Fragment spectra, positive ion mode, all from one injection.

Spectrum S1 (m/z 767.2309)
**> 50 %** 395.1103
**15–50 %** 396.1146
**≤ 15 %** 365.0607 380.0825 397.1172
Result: The ion is C40H40NaO14+. Class: Flavonoids. (p = 1.00). Elutes at 4.8 min.

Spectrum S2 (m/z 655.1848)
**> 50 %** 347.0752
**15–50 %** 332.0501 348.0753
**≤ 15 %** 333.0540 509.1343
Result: The ion is C29H35O17+. (p = 1.00). Elutes at 2.7 min.
Peaks: m/z 347.0752 C17H15O8+

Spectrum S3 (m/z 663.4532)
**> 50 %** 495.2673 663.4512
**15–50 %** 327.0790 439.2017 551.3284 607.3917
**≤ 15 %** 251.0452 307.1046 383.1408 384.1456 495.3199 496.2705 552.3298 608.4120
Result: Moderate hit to Tris(2,4-di-tert-butylphenyl)phosphate, CC(C)(C)c1ccc(OP(=O)(Oc2ccc(C(C)(C)C)cc2C(C)(C)C)Oc2ccc(C(C)(C)C)cc2C(C)(C)C)c(C(C)(C)C)c1; C42H63O4P as [M+H]+. The formula is firmer than the structure. Elutes at 11.2 min.
Peaks: m/z 383.1408 C22H24O4P+; m/z 439.2017 C26H32O4P+; m/z 495.2673 C30H40O4P+; m/z 551.3284 C34H48O4P+; m/z 607.3917 C38H56O4P+ (C4H8 lost); m/z 663.4512 C42H64O4P+ (precursor)

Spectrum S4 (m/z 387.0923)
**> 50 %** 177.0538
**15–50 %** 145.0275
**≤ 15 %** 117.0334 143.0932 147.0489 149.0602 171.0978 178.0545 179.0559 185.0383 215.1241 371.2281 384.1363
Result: Ion C16H19O11+, likely [M+H]+ of C16H18O11; structure open. (p = 0.95). Elutes at 1.5 min.
Ranked candidates for C16H18O11 [M+H]+: O-Feruloylgalactaric acid, COc1cc(C=CC(=O)OC(C(=O)O)C(O)C(O)C(O)C(=O)O)ccc1O: 0.30; none of these: 0.70
Peaks: m/z 117.0334 C8H5O+; m/z 145.0275 C9H5O2+; m/z 149.0602 C9H9O2+; m/z 177.0538 C10H9O3+

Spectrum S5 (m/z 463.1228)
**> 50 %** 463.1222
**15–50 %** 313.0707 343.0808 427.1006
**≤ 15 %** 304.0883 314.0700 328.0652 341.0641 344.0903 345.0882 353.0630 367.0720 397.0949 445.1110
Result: The ion is C22H23O11+. (p = 1.00). Elutes at 2.5 min.
Peaks: m/z 313.0707 C17H13O6+; m/z 341.0641 C18H13O7+; m/z 343.0808 C18H15O7+; m/z 353.0630 C19H13O7+; m/z 427.1006 C22H19O9+ (2 H2O lost); m/z 445.1110 C22H21O10+ (H2O lost); m/z 463.1222 C22H23O11+ (precursor)

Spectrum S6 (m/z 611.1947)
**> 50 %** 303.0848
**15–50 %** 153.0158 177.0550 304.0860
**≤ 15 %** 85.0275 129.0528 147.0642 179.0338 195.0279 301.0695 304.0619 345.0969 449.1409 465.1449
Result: Neohesperidin, COc1ccc(C2CC(=O)c3c(O)cc(OC4OC(CO)C(O)C(O)C4OC4OC(C)C(O)C(O)C4O)cc3O2)cc1O or a close isomer (C28H34O15, [M+H]+). (p = 0.95). Elutes at 2.4 min.
Ranked candidates for C28H34O15 [M+H]+: Hesperidin, COc1ccc(C2CC(=O)c3c(O)cc(OC4OC(COC5OC(C)C(O)C(O)C5O)C(O)C(O)C4O)cc3O2)cc1O: 0.30; Neohesperidin, COc1ccc(C2CC(=O)c3c(O)cc(OC4OC(CO)C(O)C(O)C4OC4OC(C)C(O)C(O)C4O)cc3O2)cc1O: 0.15; none of these: 0.55
Peaks: m/z 85.0275 C4H5O2+; m/z 147.0642 C6H11O4+; m/z 177.0550 C10H9O3+; m/z 179.0338 C9H7O4+; m/z 195.0279 C9H7O5+; m/z 301.0695 C16H13O6+; m/z 303.0848 C16H15O6+; m/z 345.0969 C18H17O7+; m/z 449.1409 C22H25O10+

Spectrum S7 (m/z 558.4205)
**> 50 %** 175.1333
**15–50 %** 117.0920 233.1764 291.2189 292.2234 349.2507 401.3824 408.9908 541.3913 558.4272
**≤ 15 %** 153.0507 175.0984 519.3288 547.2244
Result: The ion is C27H60NO10+. Another ion of the same compound would help confirm this. (p = 0.91). Elutes at 5.4 min.
Peaks: m/z 117.0920 C6H13O2+; m/z 175.1333 C9H19O3+; m/z 541.3913 C27H57O10+ (NH3 lost)

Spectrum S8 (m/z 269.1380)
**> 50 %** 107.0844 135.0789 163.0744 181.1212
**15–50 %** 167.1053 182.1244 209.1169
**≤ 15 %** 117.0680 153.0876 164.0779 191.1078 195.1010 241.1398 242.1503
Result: The ion is C14H21O5+. (p = 1.00). Elutes at 5.7 min.
Peaks: m/z 107.0844 C8H11+; m/z 135.0789 C9H11O+; m/z 163.0744 C10H11O2+; m/z 167.1053 C10H15O2+; m/z 181.1212 C11H17O2+ (C3H4O3 lost); m/z 195.1010 C11H15O3+ (C3H6O2 lost); m/z 209.1169 C12H17O3+ (C2H4O2 lost)

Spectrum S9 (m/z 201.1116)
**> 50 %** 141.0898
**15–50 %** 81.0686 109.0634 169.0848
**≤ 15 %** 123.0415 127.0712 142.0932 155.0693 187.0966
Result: Ion C10H17O4+, likely [M+H]+ of C10H16O4; structure open. (p = 0.98). Elutes at 4.6 min.
Ranked candidates for C10H16O4 [M+H]+: dimethyl cyclohexanedicarboxylate, COC(=O)C1CCC(C(=O)OC)CC1: 0.21; dimethyl cyclohexane-1,1-dicarboxylate, COC(=O)C1(C(=O)OC)CCCCC1: 0.08; dimethyl (1R,2R)-cyclohexane-1,2-dicarboxylate, COC(=O)C1CCCCC1C(=O)OC: 0.04; dimethyl 3-methylcyclopentane-1,1-dicarboxylate, COC(=O)C1(C(=O)OC)CCC(C)C1: 0.04; none of these: 0.63
Peaks: m/z 81.0686 C6H9+; m/z 109.0634 C7H9O+ (C3H8O3 lost); m/z 141.0898 C8H13O2+ (C2H4O2 lost); m/z 155.0693 C8H11O3+ (C2H6O lost); m/z 169.0848 C9H13O3+ (CH4O lost); m/z 187.0966 C9H15O4+ (CH2 lost)

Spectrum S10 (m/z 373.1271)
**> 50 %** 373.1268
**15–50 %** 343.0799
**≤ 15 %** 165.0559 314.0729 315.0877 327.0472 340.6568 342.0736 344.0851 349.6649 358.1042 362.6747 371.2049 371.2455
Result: Ion C20H21O7+, likely [M+H]+ of C20H20O7; structure open. (p = 0.94). Elutes at 4.4 min.
Peaks: m/z 315.0877 C17H15O6+ (C3H6O lost); m/z 343.0799 C18H15O7+ (C2H6 lost); m/z 373.1268 C20H21O7+ (precursor)

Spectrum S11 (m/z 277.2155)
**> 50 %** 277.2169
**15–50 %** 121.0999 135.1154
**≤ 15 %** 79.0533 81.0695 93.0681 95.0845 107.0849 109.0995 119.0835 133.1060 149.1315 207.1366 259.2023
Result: The ion is C18H29O2+. (p = 1.00). Elutes at 6.9 min.
Peaks: m/z 79.0533 C6H7+; m/z 81.0695 C6H9+; m/z 95.0845 C7H11+; m/z 107.0849 C8H11+; m/z 109.0995 C8H13+; m/z 121.0999 C9H13+; m/z 135.1154 C10H15+; m/z 149.1315 C11H17+; m/z 207.1366 C13H19O2+ (C5H10 lost); m/z 277.2169 C18H29O2+ (precursor)

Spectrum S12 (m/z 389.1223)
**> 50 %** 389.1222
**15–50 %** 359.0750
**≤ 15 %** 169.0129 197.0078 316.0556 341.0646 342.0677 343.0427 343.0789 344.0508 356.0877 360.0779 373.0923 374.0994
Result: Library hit: 5-Demethylnobiletin; C20H20O8; [M+H]+; COc1ccc(-c2cc(=O)c3c(O)c(OC)c(OC)c(OC)c3o2)cc1OC. Elutes at 6.0 min.
Peaks: m/z 169.0129 C7H5O5+; m/z 197.0078 C8H5O6+; m/z 341.0646 C18H13O7+ (C2H8O lost); m/z 343.0789 C18H15O7+ (C2H6O lost); m/z 359.0750 C18H15O8+ (C2H6 lost); m/z 373.0923 C19H17O8+ (CH4 lost); m/z 389.1222 C20H21O8+ (precursor)

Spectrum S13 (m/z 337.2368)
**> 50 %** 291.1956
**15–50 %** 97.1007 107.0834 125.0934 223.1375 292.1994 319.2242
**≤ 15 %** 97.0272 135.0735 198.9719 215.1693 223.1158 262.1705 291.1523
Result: The ion is C20H33O4+. (p = 0.99). Elutes at 8.3 min.
Ranked candidates for C20H32O4 [M+H]+: CCOC(=O)C(CCC(C)(C)C)CC(=O)C1OC2CC3CC2CC31: 0.06; none of these: 0.94
Peaks: m/z 97.0272 C5H5O2+; m/z 97.1007 C7H13+; m/z 291.1956 C18H27O3+ (C2H6O lost); m/z 319.2242 C20H31O3+ (H2O lost)

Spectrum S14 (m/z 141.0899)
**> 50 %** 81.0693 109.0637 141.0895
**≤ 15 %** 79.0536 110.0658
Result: The ion is C8H13O2+. (p = 1.00). Elutes at 4.5 min.
Peaks: m/z 79.0536 C6H7+ (C2H6O2 lost); m/z 81.0693 C6H9+ (C2H4O2 lost); m/z 109.0637 C7H9O+ (CH4O lost); m/z 141.0895 C8H13O2+ (precursor)

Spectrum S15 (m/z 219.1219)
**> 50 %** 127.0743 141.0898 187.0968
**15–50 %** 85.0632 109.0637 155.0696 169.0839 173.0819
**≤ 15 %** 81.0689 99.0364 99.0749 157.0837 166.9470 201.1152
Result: Ion C10H19O5+, likely [M+H]+ of C10H18O5; structure open. (p = 0.96). Elutes at 2.8 min.
Peaks: m/z 81.0689 C6H9+; m/z 85.0632 C5H9O+; m/z 109.0637 C7H9O+; m/z 127.0743 C7H11O2+ (C3H8O3 lost); m/z 141.0898 C8H13O2+ (C2H6O3 lost); m/z 155.0696 C8H11O3+ (C2H8O2 lost); m/z 187.0968 C9H15O4+ (CH4O lost)

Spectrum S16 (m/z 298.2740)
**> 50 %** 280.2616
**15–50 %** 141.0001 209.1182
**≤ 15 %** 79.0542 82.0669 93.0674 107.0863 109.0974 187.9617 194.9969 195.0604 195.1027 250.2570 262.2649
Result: The ion is C18H36NO2+. (p = 0.98). Elutes at 6.2 min.
Peaks: m/z 79.0542 C6H7+; m/z 107.0863 C8H11+; m/z 280.2616 C18H34NO+ (H2O lost)

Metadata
Sample origin: Citrus sinensis
MS platform: maXis 4G
Extract: ethanol
Material: leaf
Strain: Valencia orange
Title: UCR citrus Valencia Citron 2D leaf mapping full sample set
